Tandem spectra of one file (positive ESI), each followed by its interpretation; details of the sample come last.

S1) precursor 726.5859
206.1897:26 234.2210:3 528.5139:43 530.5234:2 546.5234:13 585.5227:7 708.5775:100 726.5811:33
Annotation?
Ion formula probably C42H80NO8+. This ion alone may not settle the call. Estimated probability 0.62. Observed at 401 s.

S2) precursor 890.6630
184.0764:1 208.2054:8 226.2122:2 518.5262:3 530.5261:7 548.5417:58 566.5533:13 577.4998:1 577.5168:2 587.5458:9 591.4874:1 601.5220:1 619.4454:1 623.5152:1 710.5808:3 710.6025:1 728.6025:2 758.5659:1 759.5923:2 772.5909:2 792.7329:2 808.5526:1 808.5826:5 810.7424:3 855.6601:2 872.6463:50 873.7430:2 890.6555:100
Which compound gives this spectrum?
C48H92NO13+; most likely C48H91NO13 as [M+H]+. No structure assigned. Estimated probability 0.93. Observed at 402 s.

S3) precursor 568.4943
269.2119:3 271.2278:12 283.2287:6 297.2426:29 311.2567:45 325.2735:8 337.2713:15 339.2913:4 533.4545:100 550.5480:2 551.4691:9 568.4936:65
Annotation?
DG 31:2, C34H62O5, [M+NH4]+; diacylglycerol by its class-specific fragments. Observed at 403 s.

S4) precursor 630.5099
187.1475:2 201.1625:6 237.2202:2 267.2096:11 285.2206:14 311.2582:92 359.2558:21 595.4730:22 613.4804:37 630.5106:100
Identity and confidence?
Assigned ions: 613.4804 C39H65O5+, 595.4730 C39H63O4+, 359.2558 C23H35O3+, 311.2582 C19H35O3+, 285.2206 C20H29O+, 267.2096 C20H27+. diacylglycerol; DG 16:1_20:5; C39H64O5; [M+NH4]+. Observed at 404 s.

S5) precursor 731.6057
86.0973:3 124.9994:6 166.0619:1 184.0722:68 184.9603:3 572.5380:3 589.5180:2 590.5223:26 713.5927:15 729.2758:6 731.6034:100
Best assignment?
Assigned ions: 713.5927 C41H82N2O5P+, 572.5380 C38H70NO2+, 184.0722 C5H15NO4P+, 124.9994 C2H6O4P+. Level 3: SM 36:1;O2 | C41H83N2O6P | [M+H]+. Observed at 404 s.

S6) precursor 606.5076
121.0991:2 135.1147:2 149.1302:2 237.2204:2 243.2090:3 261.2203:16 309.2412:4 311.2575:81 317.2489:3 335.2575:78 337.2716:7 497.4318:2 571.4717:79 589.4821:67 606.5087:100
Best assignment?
Peaks explained: 589.4821 C37H65O5+, 571.4717 C37H63O4+, 337.2716 C21H37O3+, 335.2575 C21H35O3+, 311.2575 C19H35O3+, 261.2203 C18H29O+. DG 16:1_18:3, C37H64O5, [M+NH4]+; diacylglycerol by its class-specific fragments. Chain lengths come from the fragments; sn-positions and double-bond positions are open. Observed at 405 s.

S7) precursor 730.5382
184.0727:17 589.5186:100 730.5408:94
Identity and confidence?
The ion is C40H77NO8P+. Estimated probability 0.98. Observed at 406 s.

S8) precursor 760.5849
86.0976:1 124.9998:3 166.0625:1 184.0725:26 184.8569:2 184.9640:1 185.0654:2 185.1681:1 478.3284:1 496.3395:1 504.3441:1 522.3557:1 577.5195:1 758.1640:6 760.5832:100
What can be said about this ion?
PC 34:1, C42H82NO8P, [M+H]+; phosphatidylcholine by its class-specific fragments. Only the total of carbons and double bonds is known. Observed at 411 s.

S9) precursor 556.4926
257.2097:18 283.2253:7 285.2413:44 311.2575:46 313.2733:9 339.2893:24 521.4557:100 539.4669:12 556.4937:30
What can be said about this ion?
Fragments: 521.4557 C33H61O4+, 339.2893 C21H39O3+, 311.2575 C19H35O3+, 285.2413 C17H33O3+. Level 3: DG 30:1 | C33H62O5 | [M+NH4]+. Observed at 413 s.

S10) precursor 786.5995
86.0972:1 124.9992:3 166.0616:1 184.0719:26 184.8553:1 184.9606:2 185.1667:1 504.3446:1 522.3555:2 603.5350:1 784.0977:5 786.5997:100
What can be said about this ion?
Main product ions: 522.3555 C26H53NO7P+, 504.3446 C26H51NO6P+, 184.0719 C5H15NO4P+, 124.9992 C2H6O4P+. [M+H]+ of PC 36:2, C44H84NO8P (rule-based lipid annotation). Observed at 417 s.

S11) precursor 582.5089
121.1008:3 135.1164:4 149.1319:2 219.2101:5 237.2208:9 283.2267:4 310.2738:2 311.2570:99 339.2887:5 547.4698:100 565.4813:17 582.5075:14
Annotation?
DG 16:1_16:1, C35H64O5, [M+NH4]+; diacylglycerol by its class-specific fragments. Double-bond positions are not determined. Observed at 418 s.

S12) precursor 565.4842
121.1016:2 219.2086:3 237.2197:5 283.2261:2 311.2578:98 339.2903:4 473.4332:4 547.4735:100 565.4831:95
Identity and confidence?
The ion is C35H65O5+. Class: Glycerolipids. Estimated probability 1.00. Observed at 420 s.

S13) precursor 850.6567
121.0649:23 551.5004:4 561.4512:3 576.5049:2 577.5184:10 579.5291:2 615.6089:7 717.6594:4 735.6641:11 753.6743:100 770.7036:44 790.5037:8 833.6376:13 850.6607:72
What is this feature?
No confident match or formula. Observed at 426 s.

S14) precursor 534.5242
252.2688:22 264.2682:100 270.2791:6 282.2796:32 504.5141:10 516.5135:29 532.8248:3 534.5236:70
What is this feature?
Peaks explained: 282.2796 C18H36NO+, 264.2682 C18H34N+. The ion is C35H68NO2+. Class: Sphingolipids. Estimated probability 1.00. Observed at 427 s.

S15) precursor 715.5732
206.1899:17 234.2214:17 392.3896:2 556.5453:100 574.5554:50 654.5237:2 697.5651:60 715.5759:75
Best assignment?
Main product ions: 697.5651 C40H78N2O5P+, 556.5453 C38H70NO+. C40H80N2O6P+; most likely C40H79N2O6P as [M+H]+. No structure assigned. Class: Organic phosphoric acids and derivatives. Estimated probability 0.98. Observed at 429 s.

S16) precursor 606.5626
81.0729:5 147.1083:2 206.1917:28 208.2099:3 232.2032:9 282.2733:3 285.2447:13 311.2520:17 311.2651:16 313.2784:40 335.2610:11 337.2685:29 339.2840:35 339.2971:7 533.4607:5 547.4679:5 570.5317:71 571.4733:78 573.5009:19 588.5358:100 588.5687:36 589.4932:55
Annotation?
Unknown. Observed at 430 s.

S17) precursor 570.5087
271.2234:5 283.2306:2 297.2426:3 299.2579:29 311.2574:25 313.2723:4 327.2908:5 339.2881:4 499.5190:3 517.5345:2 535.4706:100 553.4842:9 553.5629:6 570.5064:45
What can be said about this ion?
Main product ions: 535.4706 C34H63O4+, 299.2579 C18H35O3+. Lipid: DG 15:0_16:1 (C34H64O5, [M+NH4]+). Observed at 433 s.

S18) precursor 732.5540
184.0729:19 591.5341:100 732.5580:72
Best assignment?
Assigned ions: 591.5341 C38H71O4+, 184.0729 C5H15NO4P+. The ion is C40H79NO8P+. Class: Glycerophospholipids. Estimated probability 0.99. Observed at 433 s.

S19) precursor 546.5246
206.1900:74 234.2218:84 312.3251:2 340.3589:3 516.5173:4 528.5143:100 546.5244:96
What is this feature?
The ion is C36H68NO2+. Class: Fatty Acyls. Estimated probability 1.00. Observed at 435 s.

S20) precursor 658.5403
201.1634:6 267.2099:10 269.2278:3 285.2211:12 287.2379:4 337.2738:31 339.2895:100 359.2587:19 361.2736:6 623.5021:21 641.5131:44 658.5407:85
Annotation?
Main product ions: 641.5131 C41H69O5+, 623.5021 C41H67O4+, 339.2895 C21H39O3+, 337.2738 C21H37O3+. Level 3: DG 18:1_20:5 | C41H68O5 | [M+NH4]+. Double-bond positions are not determined. Observed at 436 s.

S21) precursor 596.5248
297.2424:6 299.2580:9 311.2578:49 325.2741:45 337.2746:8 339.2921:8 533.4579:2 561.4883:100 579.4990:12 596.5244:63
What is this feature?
Fragments are those of a diacylglycerol. Mass fits DG 16:1_17:1, C36H66O5, as [M+NH4]+. Chain lengths come from the fragments; sn-positions and double-bond positions are open. Observed at 438 s.

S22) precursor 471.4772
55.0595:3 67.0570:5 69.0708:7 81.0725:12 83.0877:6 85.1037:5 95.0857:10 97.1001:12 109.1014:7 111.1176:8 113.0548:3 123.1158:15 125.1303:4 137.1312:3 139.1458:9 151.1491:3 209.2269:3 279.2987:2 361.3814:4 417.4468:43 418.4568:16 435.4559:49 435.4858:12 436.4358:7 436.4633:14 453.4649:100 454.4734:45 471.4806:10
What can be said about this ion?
C30H63O3+; most likely C30H62O3 as [M+H]+. No structure assigned. Class: Fatty Acyls. Estimated probability 0.95. Observed at 443 s.

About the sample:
Species: Aedes albopictus
Study design: Aedes albopictus were reared under short-day (diapause-inducing) or long-day (diapause-averting) photoperiod. Eggs were snap-frozen 11 days after oviposition. The study compares metabolomic and lipidomic profiles of diapausing and non-diapausing eggs.
Sample: treatment: short day photoperiod (8h light:16h dark), diapause; time: 11 days post-oviposition; material: eggs; method: QTOF positive mode
Data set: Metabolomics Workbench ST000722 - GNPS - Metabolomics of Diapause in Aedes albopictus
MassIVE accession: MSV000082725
